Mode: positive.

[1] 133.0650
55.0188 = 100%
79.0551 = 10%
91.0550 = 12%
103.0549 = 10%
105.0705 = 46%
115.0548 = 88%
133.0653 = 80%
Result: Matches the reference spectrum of cinnamaldehyde. Formula C9H8O, ion [M+H]+, structure O=CC=Cc1ccccc1. Eluted at 159 s.
Assigned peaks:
55.0188 C3H3O+ (loss of C6H6)
79.0551 C6H7+ (*c1ccccc1)
91.0550 C7H7+ benzyl/tropylium
103.0549 C8H7+ (loss of CH2O)
105.0705 C8H9+ (loss of CO)
115.0548 C9H7+ (loss of H2O)
133.0653 precursor

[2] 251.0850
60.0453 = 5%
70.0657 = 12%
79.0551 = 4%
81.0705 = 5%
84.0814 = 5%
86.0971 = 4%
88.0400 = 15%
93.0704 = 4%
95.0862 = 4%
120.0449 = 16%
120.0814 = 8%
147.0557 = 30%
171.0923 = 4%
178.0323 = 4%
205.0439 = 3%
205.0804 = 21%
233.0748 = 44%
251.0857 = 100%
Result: Ion formula probably C12H15N2O2S+. Eluted at 124 s.
Assigned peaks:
60.0453 C2H6NO+
70.0657 C4H8N+
79.0551 C6H7+
81.0705 C6H9+
84.0814 C5H10N+
88.0400 C3H6NO2+
93.0704 C7H9+
95.0862 C7H11+
120.0449 C7H6NO+
120.0814 C8H10N+
147.0557 C8H7N2O+
171.0923 C11H11N2+ (loss of CH4O2S)
178.0323 C9H8NOS+ (loss of C3H7NO)
205.0439 C10H9N2OS+ (loss of C2H6O)
205.0804 C11H13N2S+ (loss of CH2O2)
233.0748 C12H13N2OS+ (loss of H2O)
251.0857 precursor

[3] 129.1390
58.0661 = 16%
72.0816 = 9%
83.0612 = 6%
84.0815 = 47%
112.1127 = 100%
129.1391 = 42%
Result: Ion formula C7H17N2+; adduct and structure open. Class: Organonitrogen compounds. May be an in-source fragment. Eluted at 18 s.
Assigned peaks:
58.0661 C3H8N+ (loss of C4H9N)
72.0816 C4H10N+ (loss of C3H7N)
84.0815 C5H10N+ (loss of C2H7N)
112.1127 C7H14N+ (loss of NH3)
129.1391 precursor

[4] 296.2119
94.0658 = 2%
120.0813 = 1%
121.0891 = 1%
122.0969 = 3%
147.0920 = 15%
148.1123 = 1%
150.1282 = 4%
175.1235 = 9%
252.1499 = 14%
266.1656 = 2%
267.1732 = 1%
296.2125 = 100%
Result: Ion C19H26N3+, likely [M+H]+ of C19H25N3; structure open. Eluted at 158 s.
Assigned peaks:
94.0658 C6H8N+
120.0813 C8H10N+
122.0969 C8H12N+
147.0920 C9H11N2+
148.1123 C10H14N+
150.1282 C10H16N+
175.1235 C11H15N2+
252.1499 C16H18N3+ (loss of C3H8)
266.1656 C17H20N3+ (loss of C2H6)
296.2125 precursor
Ranked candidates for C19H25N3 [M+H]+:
CCNc1ccc(C(=N)c2ccc(N(CC)CC)cc2)cc1 (in silico) 0.17
CCN(CC)c1ccc(C(=N)c2ccc(N(C)C)cc2)cc1 0.11
something else 0.72

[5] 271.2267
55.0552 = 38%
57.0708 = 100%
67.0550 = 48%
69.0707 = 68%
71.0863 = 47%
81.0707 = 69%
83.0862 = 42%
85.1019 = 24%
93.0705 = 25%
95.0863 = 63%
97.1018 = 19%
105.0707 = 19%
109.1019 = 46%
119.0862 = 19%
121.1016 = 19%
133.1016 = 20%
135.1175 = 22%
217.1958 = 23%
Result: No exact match. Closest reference: MG 12:0 ([M+H-H2O]+ 257.2111), shifted by +14.0157 (+CH2). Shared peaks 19, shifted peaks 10. That gives C16H31O3+. Reads as one more CH2 (methylated form or homolog). The scaffold is a hypothesis. Eluted at 7 s.
Assigned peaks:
55.0552 C4H7+
57.0708 C4H9+
67.0550 C5H7+
69.0707 C5H9+
71.0863 C5H11+
81.0707 C6H9+
83.0862 C6H11+
85.1019 C6H13+
93.0705 C7H9+
95.0863 C7H11+
97.1018 C7H13+
105.0707 C8H9+
109.1019 C8H13+
119.0862 C9H11+
121.1016 C9H13+
133.1016 C10H13+
135.1175 C10H15+

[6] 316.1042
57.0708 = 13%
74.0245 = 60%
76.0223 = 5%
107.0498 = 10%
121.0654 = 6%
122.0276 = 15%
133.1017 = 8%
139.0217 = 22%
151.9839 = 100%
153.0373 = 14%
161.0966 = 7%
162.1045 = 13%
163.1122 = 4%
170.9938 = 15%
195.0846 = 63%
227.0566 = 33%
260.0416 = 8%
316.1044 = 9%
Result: Ion C14H22NO3S2+, likely [M+H]+ of C14H21NO3S2; structure open. Eluted at 149 s.
Assigned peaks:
57.0708 C4H9+
74.0245 C2H4NO2+
76.0223 C2H6NS+
107.0498 C7H7O+
121.0654 C8H9O+
122.0276 C3H8NO2S+
133.1017 C10H13+
139.0217 C7H7OS+
151.9839 C3H6NO2S2+
153.0373 C8H9OS+
161.0966 C11H13O+
162.1045 C11H14O+•
163.1122 C11H15O+
170.9938 C7H7OS2+
195.0846 C11H15OS+
227.0566 C11H15OS2+ (loss of C3H7NO2)
260.0416 C10H14NO3S2+ (loss of C4H8)
316.1044 precursor

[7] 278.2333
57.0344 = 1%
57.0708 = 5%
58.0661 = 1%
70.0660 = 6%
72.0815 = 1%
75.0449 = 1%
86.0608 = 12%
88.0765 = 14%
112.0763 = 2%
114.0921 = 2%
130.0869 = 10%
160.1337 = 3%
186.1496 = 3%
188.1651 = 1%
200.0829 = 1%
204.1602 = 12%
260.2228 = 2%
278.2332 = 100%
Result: Ion C14H32NO4+, likely [M+H]+ of C14H31NO4; structure open. Eluted at 147 s.
Assigned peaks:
57.0344 C3H5O+
57.0708 C4H9+
58.0661 C3H8N+
70.0660 C4H8N+
72.0815 C4H10N+
75.0449 C3H7O2+
86.0608 C4H8NO+
88.0765 C4H10NO+
112.0763 C6H10NO+
114.0921 C6H12NO+
130.0869 C6H12NO2+
160.1337 C8H18NO2+
188.1651 C10H22NO2+ (loss of C4H10O2)
204.1602 C10H22NO3+ (loss of C4H10O)
260.2228 C14H30NO3+ (loss of H2O)
278.2332 precursor
Ranked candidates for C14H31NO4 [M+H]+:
1-butoxy-3-[(3-butoxy-2-hydroxypropyl)amino]propan-2-ol, CCCCOCC(O)CNCC(O)COCCCC 0.44
something else 0.56

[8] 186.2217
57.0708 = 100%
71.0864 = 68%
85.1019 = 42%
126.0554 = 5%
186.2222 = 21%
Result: Ion formula C12H28N+; adduct and structure open. Class: Organonitrogen compounds. Eluted at 154 s.
Assigned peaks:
57.0708 C4H9+
71.0864 C5H11+
85.1019 C6H13+
186.2222 precursor

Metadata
Sample origin: Mus musculus
Acquired on: Q Exactive Plus
Study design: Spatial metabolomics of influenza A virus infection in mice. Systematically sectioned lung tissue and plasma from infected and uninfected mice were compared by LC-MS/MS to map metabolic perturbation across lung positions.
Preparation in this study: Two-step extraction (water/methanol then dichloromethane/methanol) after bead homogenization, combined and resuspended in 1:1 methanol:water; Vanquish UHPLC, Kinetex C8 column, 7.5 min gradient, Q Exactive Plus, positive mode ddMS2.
Treatment: influenza A virus infection
Extract: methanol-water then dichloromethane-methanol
Health: influenza
Material: lung tissue
Method: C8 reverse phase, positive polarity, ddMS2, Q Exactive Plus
Latitude and longitude as deposited: 35.19 N, 97.44 W
Data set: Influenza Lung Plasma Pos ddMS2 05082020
